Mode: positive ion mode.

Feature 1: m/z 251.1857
{53.039 43 (C4H5+); 57.034 87 (C3H5O+); 57.071 45 (C4H9+); 59.050 1000 (C3H7O+); 89.060 69 (C4H9O2+); 95.050 76 (C6H7O+); 97.007 46; 98.985 398; 101.097 342 (C6H13O+); 117.091 196 (C6H13O2+); 149.024 41; 153.070 204; 159.042 96; 195.115 48; 223.170 48; 233.036 112}
Interpretation: Ion C12H27O5+, likely [M+H]+ of C12H26O5; structure open. Observed at 3.7 min. Collision energy 27.5.
Ranked candidates for C12H26O5 [M+H]+: Tetrapropylene glycol, CC(O)COC(C)COC(C)COC(C)CO 0.31; 1-[2-[2-(2-hydroxypropoxy)propoxy]propoxy]propan-2-ol, CC(O)COCC(C)OCC(C)OCC(C)O 0.06; 3-[3-[3-(3-hydroxypropoxy)propoxy]propoxy]propan-1-ol, OCCCOCCCOCCCOCCCO 0.05; CC(O)COC(C)COCC(C)OCC(C)O 0.03; something else 0.55

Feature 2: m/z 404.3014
{71.086 256 (C5H11+); 99.081 579 (C6H11O+); 117.092 149 (C6H13O2+); 271.191 1000 (C15H27O4+)}
Interpretation: Composition C21H42NO6+; not identified further. Observed at 3.9 min. Collision energy 27.5.

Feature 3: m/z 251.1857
{57.034 84 (C3H5O+); 57.071 45 (C4H9+); 59.050 1000 (C3H7O+); 83.086 75 (C6H11+); 89.060 81 (C4H9O2+); 95.050 95 (C6H7O+); 97.008 45; 98.985 380; 101.097 342 (C6H13O+); 117.092 215 (C6H13O2+); 153.070 172; 159.042 91; 195.115 43; 233.036 93; 233.190 41}
Interpretation: Ion C12H27O5+, likely [M+H]+ of C12H26O5; structure open. Class: Organooxygen compounds. Observed at 3.0 min. Collision energy 27.5.
Ranked candidates for C12H26O5 [M+H]+: Tetrapropylene glycol, CC(O)COC(C)COC(C)COC(C)CO 0.31; 1-[2-[2-(2-hydroxypropoxy)propoxy]propoxy]propan-2-ol, CC(O)COCC(C)OCC(C)OCC(C)O 0.06; 3-[3-[3-(3-hydroxypropoxy)propoxy]propoxy]propan-1-ol, OCCCOCCCOCCCOCCCO 0.05; CC(O)COC(C)COCC(C)OCC(C)O 0.03; something else 0.55

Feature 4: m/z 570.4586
{57.071 64 (C4H9+); 69.071 69 (C5H9+); 76.967 53; 87.045 63 (C4H7O2+); 89.060 864 (C4H9O2+); 97.006 198; 120.119 71; 133.086 1000 (C6H13O3+); 149.118 114 (C7H17O3+); 177.113 230 (C8H17O4+); 308.848 74; 355.767 55; 371.230 64 (C16H35O9+); 407.335 62; 428.730 63; 456.876 56; 501.811 71; 557.957 67}
Interpretation: Ion C29H64NO9+, likely [M+NH4]+ of C29H60O9; structure open. Observed at 3.7 min. Collision energy 27.5.
Ranked candidates for C29H60O9 [M+NH4]+: CCCCCCCCCCCC(C)OCCOCCOCCOCCOCCOCCOCCOCCO 0.26; CCCCCCCCCCCCCOCCOCCOCCOCCOCCOCCOCCOCCO 0.14; CCCCCCCCCCC(CC)OCCOCCOCCOCCOCCOCCOCCOCCO (in silico) 0.04; CCCCCCC(CCCCCC)OCCOCCOCCOCCOCCOCCOCCOCCO (in silico) 0.03; something else 0.53

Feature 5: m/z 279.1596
{57.071 198 (C4H9+); 80.949 129; 149.024 1000 (C8H5O3+); 167.034 54 (C8H7O4+); 191.071 145 (C11H11O3+ (loss of C5H12O)); 209.081 185 (C11H13O4+ (loss of C5H10))}
Interpretation: Ion C16H23O4+, likely [M+H]+ of C16H22O4; structure open. Observed at 3.4 min. Collision energy 27.5.
Ranked candidates for C16H22O4 [M+H]+: 2-O-pentan-2-yl 1-O-propyl benzene-1,2-dicarboxylate, CCCOC(=O)c1ccccc1C(=O)OC(C)CCC 0.06; Dibutyl phthalate, CCCCOC(=O)c1ccccc1C(=O)OCCCC 0.04; Diisobutyl phthalate, CC(C)COC(=O)c1ccccc1C(=O)OCC(C)C 0.03; something else 0.87

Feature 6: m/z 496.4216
{66.033 551; 66.035 117; 71.086 98 (C5H11+); 80.937 52; 87.045 74 (C4H7O2+); 89.060 1000; 97.007 202; 97.009 60; 107.071 72 (C4H11O3+); 130.087 61; 133.086 845; 149.117 159 (C7H17O3+); 164.921 104; 177.112 321; 224.877 65; 232.908 127; 246.059 64; 283.176 328 (C12H27O7+); 292.866 124; 314.310 58; 357.418 62}
Interpretation: Ion C26H58NO7+, likely [M+NH4]+ of C26H54O7; structure open. Observed at 3.7 min. Collision energy 27.5.
Ranked candidates for C26H54O7 [M+NH4]+: 3,6,9,12,15,18-Hexaoxadotriacontan-1-ol, CCCCCCCCCCCCCCOCCOCCOCCOCCOCCOCCO 0.30; CCCCCCCCCCCCC(C)OCCOCCOCCOCCOCCOCCO (in silico) 0.05; something else 0.65

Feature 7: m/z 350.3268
{57.071 269 (C4H9+); 59.050 71 (C3H7O+); 69.071 48 (C5H9+); 71.086 190 (C5H11+); 80.949 69; 84.020 44; 85.102 145 (C6H13+); 87.045 61 (C4H7O2+); 89.060 927; 90.977 103; 97.007 153; 107.071 161 (C4H11O3+); 117.092 48 (C6H13O2+); 133.086 256; 149.118 84 (C7H17O3+); 151.097 1000 (C6H15O4+); 164.921 599; 222.880 116; 224.876 61; 227.201 48; 304.261 52}
Interpretation: Ion C19H44NO4+, likely [M+NH4]+ of C19H40O4; structure open. Observed at 3.5 min. Collision energy 27.5.
Ranked candidates for C19H40O4 [M+NH4]+: 2-[2-(2-tridecoxyethoxy)ethoxy]ethanol, CCCCCCCCCCCCCOCCOCCOCCO 0.49; 2-[2-(2-tridecan-2-yloxyethoxy)ethoxy]ethanol, CCCCCCCCCCCC(C)OCCOCCOCCO 0.05; something else 0.46

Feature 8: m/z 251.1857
{57.034 44 (C3H5O+); 57.071 58 (C4H9+); 59.050 1000 (C3H7O+); 66.079 168; 66.081 50; 75.045 52 (C3H7O2+); 83.086 51 (C6H11+); 89.060 61 (C4H9O2+); 95.050 77 (C6H7O+); 97.008 67; 98.985 343; 101.097 278 (C6H13O+); 117.091 149 (C6H13O2+); 123.081 40 (C8H11O+); 153.070 160; 159.042 73; 177.149 44 (C9H21O3+ (loss of C3H6O2)); 233.037 77}
Interpretation: Ion C12H27O5+, likely [M+H]+ of C12H26O5; structure open. Observed at 2.8 min. Collision energy 27.5.
Ranked candidates for C12H26O5 [M+H]+: Tetrapropylene glycol, CC(O)COC(C)COC(C)COC(C)CO 0.31; 1-[2-[2-(2-hydroxypropoxy)propoxy]propoxy]propan-2-ol, CC(O)COCC(C)OCC(C)OCC(C)O 0.06; 3-[3-[3-(3-hydroxypropoxy)propoxy]propoxy]propan-1-ol, OCCCOCCCOCCCOCCCO 0.05; CC(O)COC(C)COCC(C)OCC(C)O 0.03; something else 0.55

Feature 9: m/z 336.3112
{57.071 213 (C4H9+); 66.034 706; 66.036 174; 71.086 177 (C5H11+); 73.029 94 (C3H5O2+); 80.949 503; 82.946 134; 85.102 104 (C6H13+); 89.060 796; 90.977 117; 97.006 125; 97.009 198; 107.071 130 (C4H11O3+); 133.087 102; 139.886 75; 151.097 1000 (C6H15O4+); 161.188 76; 161.945 77; 164.921 141; 244.737 86; 322.762 84}
Interpretation: Composition C18H42NO4+; not identified further. Observed at 2.9 min. Collision energy 27.5.

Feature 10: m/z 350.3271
{57.071 183 (C4H9+); 71.086 271 (C5H11+); 85.102 135 (C6H13+); 87.045 52 (C4H7O2+); 89.060 722; 90.977 66; 97.007 118; 99.117 41 (C7H15+); 107.071 108 (C4H11O3+); 133.086 158; 149.118 91 (C7H17O3+); 151.097 1000 (C6H15O4+); 164.921 406; 222.880 99; 224.877 110; 304.262 73}
Interpretation: Ion C19H44NO4+, likely [M+NH4]+ of C19H40O4; structure open. Observed at 3.4 min. Collision energy 27.5.
Ranked candidates for C19H40O4 [M+NH4]+: 2-[2-(2-tridecoxyethoxy)ethoxy]ethanol, CCCCCCCCCCCCCOCCOCCOCCO 0.49; 2-[2-(2-tridecan-2-yloxyethoxy)ethoxy]ethanol, CCCCCCCCCCCC(C)OCCOCCOCCO 0.05; something else 0.46

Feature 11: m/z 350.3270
{57.071 205 (C4H9+); 71.086 279 (C5H11+); 80.949 48; 85.102 285 (C6H13+); 89.060 795; 90.977 89; 97.007 117; 99.117 52 (C7H15+); 107.071 157 (C4H11O3+); 133.086 129; 149.118 90 (C7H17O3+); 151.097 1000 (C6H15O4+); 156.002 42; 164.921 442; 222.880 105; 224.876 122; 264.160 42; 322.221 42}
Interpretation: Ion C19H44NO4+, likely [M+NH4]+ of C19H40O4; structure open. Observed at 3.7 min. Collision energy 27.5.
Ranked candidates for C19H40O4 [M+NH4]+: 2-[2-(2-tridecoxyethoxy)ethoxy]ethanol, CCCCCCCCCCCCCOCCOCCOCCO 0.49; 2-[2-(2-tridecan-2-yloxyethoxy)ethoxy]ethanol, CCCCCCCCCCCC(C)OCCOCCOCCO 0.05; something else 0.46

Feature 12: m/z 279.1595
{57.071 210 (C4H9+); 80.949 94; 149.024 1000 (C8H5O3+); 167.034 53 (C8H7O4+); 191.071 141 (C11H11O3+ (loss of C5H12O)); 209.081 197 (C11H13O4+ (loss of C5H10))}
Interpretation: Ion C16H23O4+, likely [M+H]+ of C16H22O4; structure open. Observed at 3.8 min. Collision energy 27.5.
Ranked candidates for C16H22O4 [M+H]+: 2-O-pentan-2-yl 1-O-propyl benzene-1,2-dicarboxylate, CCCOC(=O)c1ccccc1C(=O)OC(C)CCC 0.06; Dibutyl phthalate, CCCCOC(=O)c1ccccc1C(=O)OCCCC 0.04; Diisobutyl phthalate, CC(C)COC(=O)c1ccccc1C(=O)OCC(C)C 0.03; something else 0.87

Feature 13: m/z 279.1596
{57.071 194 (C4H9+); 80.949 119; 149.024 1000 (C8H5O3+); 167.034 54 (C8H7O4+); 191.071 148 (C11H11O3+ (loss of C5H12O)); 209.081 220 (C11H13O4+ (loss of C5H10))}
Interpretation: Ion C16H23O4+, likely [M+H]+ of C16H22O4; structure open. Class: Benzene and substituted derivatives. Observed at 3.2 min. Collision energy 27.5.
Ranked candidates for C16H22O4 [M+H]+: 2-O-pentan-2-yl 1-O-propyl benzene-1,2-dicarboxylate, CCCOC(=O)c1ccccc1C(=O)OC(C)CCC 0.06; Dibutyl phthalate, CCCCOC(=O)c1ccccc1C(=O)OCCCC 0.04; Diisobutyl phthalate, CC(C)COC(=O)c1ccccc1C(=O)OCC(C)C 0.03; something else 0.87

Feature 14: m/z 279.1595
{57.071 204 (C4H9+); 80.949 123; 149.024 1000 (C8H5O3+); 167.034 48 (C8H7O4+); 191.071 147 (C11H11O3+ (loss of C5H12O)); 209.081 216 (C11H13O4+ (loss of C5H10))}
Interpretation: Ion C16H23O4+, likely [M+H]+ of C16H22O4; structure open. Observed at 2.9 min. Collision energy 27.5.
Ranked candidates for C16H22O4 [M+H]+: 2-O-pentan-2-yl 1-O-propyl benzene-1,2-dicarboxylate, CCCOC(=O)c1ccccc1C(=O)OC(C)CCC 0.06; Dibutyl phthalate, CCCCOC(=O)c1ccccc1C(=O)OCCCC 0.04; Diisobutyl phthalate, CC(C)COC(=O)c1ccccc1C(=O)OCC(C)C 0.03; something else 0.87

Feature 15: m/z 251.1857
{57.034 73 (C3H5O+); 57.071 69 (C4H9+); 59.050 1000 (C3H7O+); 83.086 50 (C6H11+); 89.060 76 (C4H9O2+); 95.050 86 (C6H7O+); 97.009 40; 98.985 381; 101.097 292 (C6H13O+); 117.091 182 (C6H13O2+); 149.023 52; 153.070 190; 159.042 82; 223.170 50; 233.037 97}
Interpretation: Ion C12H27O5+, likely [M+H]+ of C12H26O5; structure open. Class: Organooxygen compounds. Observed at 3.6 min. Collision energy 27.5.
Ranked candidates for C12H26O5 [M+H]+: Tetrapropylene glycol, CC(O)COC(C)COC(C)COC(C)CO 0.31; 1-[2-[2-(2-hydroxypropoxy)propoxy]propoxy]propan-2-ol, CC(O)COCC(C)OCC(C)OCC(C)O 0.06; 3-[3-[3-(3-hydroxypropoxy)propoxy]propoxy]propan-1-ol, OCCCOCCCOCCCOCCCO 0.05; CC(O)COC(C)COCC(C)OCC(C)O 0.03; something else 0.55

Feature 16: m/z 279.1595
{57.071 210 (C4H9+); 80.949 94; 149.024 1000 (C8H5O3+); 167.034 54 (C8H7O4+); 191.071 144 (C11H11O3+ (loss of C5H12O)); 209.081 200 (C11H13O4+ (loss of C5H10))}
Interpretation: Ion C16H23O4+, likely [M+H]+ of C16H22O4; structure open. Class: Benzene and substituted derivatives. Observed at 3.6 min. Collision energy 27.5.
Ranked candidates for C16H22O4 [M+H]+: 2-O-pentan-2-yl 1-O-propyl benzene-1,2-dicarboxylate, CCCOC(=O)c1ccccc1C(=O)OC(C)CCC 0.06; Dibutyl phthalate, CCCCOC(=O)c1ccccc1C(=O)OCCCC 0.04; Diisobutyl phthalate, CC(C)COC(=O)c1ccccc1C(=O)OCC(C)C 0.03; something else 0.87

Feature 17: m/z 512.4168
{57.071 160 (C4H9+); 57.951 54; 71.086 120 (C5H11+); 85.102 89 (C6H13+); 89.060 1000 (C4H9O2+); 97.006 156; 97.009 71; 117.092 59 (C6H13O2+); 133.086 730 (C6H13O3+); 135.898 57; 149.118 128 (C7H17O3+); 164.921 88; 177.113 159 (C8H17O4+); 222.879 68; 396.245 69; 399.437 57; 432.515 69}
Interpretation: Ion C26H58NO8+, likely [M+NH4]+ of C26H54O8; structure open. Class: Organooxygen compounds. Observed at 2.8 min. Collision energy 27.5.
Ranked candidates for C26H54O8 [M+NH4]+: Dodecylheptaglycol, CCCCCCCCCCCCOCCOCCOCCOCCOCCOCCOCCO 0.32; CCCCCCCCCCC(C)OCCOCCOCCOCCOCCOCCOCCO (in silico) 0.04; something else 0.64

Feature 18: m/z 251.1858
{57.034 55 (C3H5O+); 57.071 51 (C4H9+); 59.050 1000 (C3H7O+); 65.928 77; 65.930 175; 89.060 76 (C4H9O2+); 95.050 99 (C6H7O+); 97.008 80; 98.985 388; 101.097 363 (C6H13O+); 117.092 206 (C6H13O2+); 149.024 42; 153.070 215; 159.042 85; 233.037 144; 233.191 44}
Interpretation: Ion C12H27O5+, likely [M+H]+ of C12H26O5; structure open. Observed at 3.4 min. Collision energy 27.5.
Ranked candidates for C12H26O5 [M+H]+: Tetrapropylene glycol, CC(O)COC(C)COC(C)COC(C)CO 0.31; 1-[2-[2-(2-hydroxypropoxy)propoxy]propoxy]propan-2-ol, CC(O)COCC(C)OCC(C)OCC(C)O 0.06; 3-[3-[3-(3-hydroxypropoxy)propoxy]propoxy]propan-1-ol, OCCCOCCCOCCCOCCCO 0.05; CC(O)COC(C)COCC(C)OCC(C)O 0.03; something else 0.55

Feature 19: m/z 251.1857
{57.034 72 (C3H5O+); 57.071 57 (C4H9+); 59.050 1000 (C3H7O+); 83.086 58 (C6H11+); 89.060 79 (C4H9O2+); 95.050 98 (C6H7O+); 97.008 53; 98.985 381; 101.097 352 (C6H13O+); 117.092 256 (C6H13O2+); 149.024 44; 153.070 174; 159.042 90; 177.128 59; 195.115 47; 233.037 125}
Interpretation: Ion C12H27O5+, likely [M+H]+ of C12H26O5; structure open. Observed at 3.2 min. Collision energy 27.5.
Ranked candidates for C12H26O5 [M+H]+: Tetrapropylene glycol, CC(O)COC(C)COC(C)COC(C)CO 0.31; 1-[2-[2-(2-hydroxypropoxy)propoxy]propoxy]propan-2-ol, CC(O)COCC(C)OCC(C)OCC(C)O 0.06; 3-[3-[3-(3-hydroxypropoxy)propoxy]propoxy]propan-1-ol, OCCCOCCCOCCCOCCCO 0.05; CC(O)COC(C)COCC(C)OCC(C)O 0.03; something else 0.55

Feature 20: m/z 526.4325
{57.071 45 (C4H9+); 70.997 46; 71.086 82 (C5H11+); 80.949 72; 89.060 783; 90.977 59; 97.006 106; 107.071 65 (C4H11O3+); 119.043 41; 128.954 79; 133.086 1000; 149.118 142 (C7H17O3+); 177.113 202; 312.102 41; 327.202 226 (C14H31O8+); 361.000 44; 367.784 46; 464.476 44}
Interpretation: Ion C27H60NO8+, likely [M+NH4]+ of C27H56O8; structure open. Observed at 3.9 min. Collision energy 27.5.
Ranked candidates for C27H56O8 [M+NH4]+: CCCCCCCCCCCCCOCCOCCOCCOCCOCCOCCOCCO 0.27; CC(C)CCCCCCCCCCOCCOCCOCCOCCOCCOCCOCCO 0.07; CCCCCCCCCCCC(C)OCCOCCOCCOCCOCCOCCOCCO (in silico) 0.04; something else 0.62

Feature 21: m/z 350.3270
{57.071 189 (C4H9+); 71.086 158 (C5H11+); 80.948 41; 85.102 94 (C6H13+); 87.081 72 (C5H11O+); 89.060 742; 90.977 67; 97.006 112; 107.071 167 (C4H11O3+); 128.954 42; 133.086 140; 149.118 102 (C7H17O3+); 151.097 1000 (C6H15O4+); 164.921 321; 222.880 108; 224.876 52; 327.925 41}
Interpretation: Ion C19H44NO4+, likely [M+NH4]+ of C19H40O4; structure open. Observed at 3.9 min. Collision energy 27.5.
Ranked candidates for C19H40O4 [M+NH4]+: 2-[2-(2-tridecoxyethoxy)ethoxy]ethanol, CCCCCCCCCCCCCOCCOCCOCCO 0.49; 2-[2-(2-tridecan-2-yloxyethoxy)ethoxy]ethanol, CCCCCCCCCCCC(C)OCCOCCOCCO 0.05; something else 0.46

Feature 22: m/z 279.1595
{57.071 203 (C4H9+); 80.949 112; 149.024 1000 (C8H5O3+); 167.034 43 (C8H7O4+); 191.071 152 (C11H11O3+ (loss of C5H12O)); 209.081 191 (C11H13O4+ (loss of C5H10))}
Interpretation: Ion C16H23O4+, likely [M+H]+ of C16H22O4; structure open. Class: Benzene and substituted derivatives. Observed at 3.1 min. Collision energy 27.5.
Ranked candidates for C16H22O4 [M+H]+: 2-O-pentan-2-yl 1-O-propyl benzene-1,2-dicarboxylate, CCCOC(=O)c1ccccc1C(=O)OC(C)CCC 0.06; Dibutyl phthalate, CCCCOC(=O)c1ccccc1C(=O)OCCCC 0.04; Diisobutyl phthalate, CC(C)COC(=O)c1ccccc1C(=O)OCC(C)C 0.03; something else 0.87

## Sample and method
Sample origin: Homo sapiens
Acquired on: Thermo Q Exactive Orbitrap
This injection: method: hexane phase; reversed phase C18; positive mode; extract: hexane phase; strain: TERT-hWA; time: day 6; treatment: adipogenic differentiation cocktail; material: Adipocyte spheroids
Title: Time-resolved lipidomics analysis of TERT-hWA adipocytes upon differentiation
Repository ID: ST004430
